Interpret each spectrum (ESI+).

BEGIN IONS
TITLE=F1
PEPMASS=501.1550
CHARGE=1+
107.0491 999 C7H7O+
108.0537 87
123.0440 68 C7H7O2+
151.0390 87 C8H7O3+
165.0182 78 C8H5O4+
177.0183 65 C9H5O4+
183.0292 70 C8H7O5+
191.0339 60 C10H7O4+
195.0290 322 C9H7O5+
243.0648 48 C14H11O4+
255.0648 76 C15H11O4+
259.0594 89 C14H11O5+
267.0648 44 C16H11O4+
271.0594 135 C15H11O5+
289.0697 84 C15H13O6+
301.0694 122 C16H13O6+
313.0697 267 C17H13O6+ loss of C12H12O2
314.0726 61
395.1124 205 C22H19O7+ loss of C7H6O
396.1161 61
407.1124 267 C23H19O7+ loss of C6H6O
408.1162 74
END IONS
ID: Ion C29H25O8+, likely [M+H]+ of C29H24O8; structure open. RT 4.7 min.
Candidates for C29H24O8 [M+H]+, with the chance of each: gericudranin D, O=C1c2c(O)c(Cc3ccc(O)cc3)c(O)c(Cc3ccc(O)cc3)c2OC(c2ccc(O)cc2)C1O 0.13 | other 0.87

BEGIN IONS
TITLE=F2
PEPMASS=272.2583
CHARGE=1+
55.0552 48 C4H7+
56.0504 87 C3H6N+
57.0704 55 C4H9+
67.0546 81 C5H7+
69.0702 67 C5H9+
81.0700 99 C6H9+ loss of C10H25NO2
83.0856 89 C6H11+ loss of C10H23NO2
93.0710 63 C7H9+ loss of C9H25NO2
95.0855 118 C7H11+ loss of C9H23NO2
106.0865 51
107.0856 60 C8H11+ loss of C8H23NO2
109.1012 73 C8H13+ loss of C8H21NO2
121.1016 53 C9H13+ loss of C7H21NO2
149.0980 55
224.2373 144 C15H30N+ loss of CH4O2
236.2409 101
254.2226 50
254.2476 999 C16H32NO+ loss of H2O
255.2139 44
255.2508 216
256.2640 56
272.2624 41
END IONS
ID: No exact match. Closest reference: SPB 17:1;O2 ([M+H]+ 286.2741), shifted by -14.0157 (-CH2). Likely C16H33NO2, observed as [M+H]+. Treat the relationship as a lead only. RT 4.6 min.

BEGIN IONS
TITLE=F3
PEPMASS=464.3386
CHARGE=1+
81.0700 290 C6H9+
90.0549 681 C3H8NO2+
95.0855 318 C7H11+
107.0855 354 C8H11+
121.1012 277 C9H13+
126.0220 999
133.1013 285 C10H13+
135.1169 292 C10H15+
147.1189 339
149.1326 295 C11H17+
159.1169 251 C12H15+
161.1324 346 C12H17+
175.1484 234 C13H19+
201.1639 604 C15H21+
208.0638 281
211.1483 206 C16H19+
215.1792 516 C16H23+
321.2570 420 C24H33+ loss of C3H13NO5
339.2680 569 C24H35O+ loss of C3H11NO4
413.3054 396
428.3157 879 C27H42NO3+ loss of 2 H2O
429.3194 308
END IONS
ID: Neutral formula C27H45NO5 ([M+H]+); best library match Alanine conjugated chenodeoxycholic acid, SMILES CC(NC(=O)CCC(C)C1CCC2C3C(O)CC4CC(O)CCC4(C)C3CCC12C)C(=O)O. Stereochemistry is not determined. RT 4.7 min.

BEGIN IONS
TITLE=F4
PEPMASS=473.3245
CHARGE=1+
81.0700 499 C6H9+
93.0710 226
95.0855 591 C7H11+
107.0856 466 C8H11+
109.1012 553 C8H13+
119.0857 364 C9H11+
121.1014 356 C9H13+
123.1185 225
133.1016 291 C10H13+
135.1185 290
145.1032 330
147.1186 260
149.0961 999 C10H13O+
159.1190 242
161.1332 324 C12H17+
165.0910 431 C10H13O2+
179.0730 425
185.1325 294 C14H17+
187.1513 266
199.1517 260
427.3295 216
447.2423 273
END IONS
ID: Ion C29H45O5+, likely [M+H]+ of C29H44O5; structure open. RT 4.7 min.

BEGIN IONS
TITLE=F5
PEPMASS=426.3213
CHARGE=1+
81.0699 65 C6H9+
95.0855 68 C7H11+
107.0855 101 C8H11+
119.0857 74 C9H11+
121.1012 78 C9H13+
133.1014 81 C10H13+
135.1170 65 C10H15+
145.1013 74 C11H13+
147.1170 110 C11H15+
149.0962 129
159.1166 131 C12H15+
161.1324 131 C12H17+
213.1641 110 C16H21+
231.1740 67
245.1533 67
247.1689 98
261.1838 71
337.2517 76 C24H33O+ loss of H11NO4
355.2629 959 C24H35O2+ loss of H9NO3
356.2664 290
373.2736 999 C24H37O3+ loss of 2 H2O + NH3
374.2769 279
END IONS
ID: C24H40O5, seen as [M+NH4]+. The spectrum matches cholic acid, CC(CCC(=O)O)C1CCC2C3C(O)CC4CC(O)CCC4(C)C3CC(O)C12C (MSI level 2). Stereochemistry is not determined. RT 4.6 min.

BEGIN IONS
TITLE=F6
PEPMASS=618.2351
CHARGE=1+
87.0442 117 C4H7O2+
103.0401 180 C4H7O3+
123.1167 131 C9H15+
126.0237 83
141.1275 117 C9H17O+
148.0040 999
202.0844 116 C10H13NNaO2+
313.1582 75
315.1718 83
395.2555 232
396.2670 78
484.2598 140 C21H42NO9S+ loss of C5H3NaOS
502.2556 150
503.2708 71
520.2700 272 C26H43NNaO6S+ loss of H2O4S
521.2825 78
END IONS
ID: Ion C26H45NNaO10S2+, likely [M+Na]+ of C26H45NO10S2; structure open. RT 4.7 min.

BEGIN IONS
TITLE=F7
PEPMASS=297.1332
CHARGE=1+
81.0699 45 C6H9+
95.0855 54 C7H11+
107.0853 44 C8H11+ loss of C7H10O6
109.1013 48 C8H13+ loss of C7H8O6
121.1014 54 C9H13+ loss of C6H8O6
131.0855 44 C10H11+ loss of C5H10O6
133.0649 999 C9H9O+ loss of C6H12O5
134.0681 127
145.1012 590 C11H13+ loss of C4H8O6
157.1015 55 C12H13+ loss of C3H8O6
171.1166 42 C13H15+ loss of C2H6O6
215.1190 51
224.1243 95
233.1298 110
251.1788 59
253.1946 53
END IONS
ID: The ion is C15H21O6+. RT 4.7 min.

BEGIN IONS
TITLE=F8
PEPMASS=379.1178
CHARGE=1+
107.0492 335 C7H7O+
147.0441 52 C9H7O2+
153.0181 64 C7H5O4+
165.0182 699 C8H5O4+
166.0216 73
181.0498 41 C9H9O4+ loss of C13H10O2
183.0290 939 C8H7O5+ loss of C14H12O
184.0324 83
191.0341 62 C10H7O4+ loss of C12H12O2
243.0870 64
273.0752 508 C15H13O5+ loss of C7H6O
274.0786 100
285.0750 999 C16H13O5+ loss of C6H6O
286.0784 210
287.0877 40
END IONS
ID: Ion C22H19O6+, likely [M+H]+ of C22H18O6; structure open. RT 4.6 min.
Candidates for C22H18O6 [M+H]+, with the chance of each: Phelligrin A, O=C1CC(c2ccc(O)cc2)Oc2cc(O)c(Cc3ccccc3O)c(O)c21 0.13 | O=C1CC(c2ccc(O)cc2)Oc2c(Cc3ccccc3O)c(O)cc(O)c21 (in silico) 0.04 | other 0.83

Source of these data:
Source: Mus musculus
MS platform: Q-Exactive
Preparation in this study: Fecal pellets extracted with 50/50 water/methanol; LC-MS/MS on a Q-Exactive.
Time: collection 6
Cage: 3
Genotype: LDLR knockout
Treatment: room air control
Dose: 8 weeks
Medium: high-fat diet
Material: feces
Latitude and longitude as deposited: 32.84 N, 117.26 W
Setting: On counter
Extract: 50/50 water/methanol
Project: Mouse Fecal Metabolites
Tags: Mouse, Fecal, Feces
MassIVE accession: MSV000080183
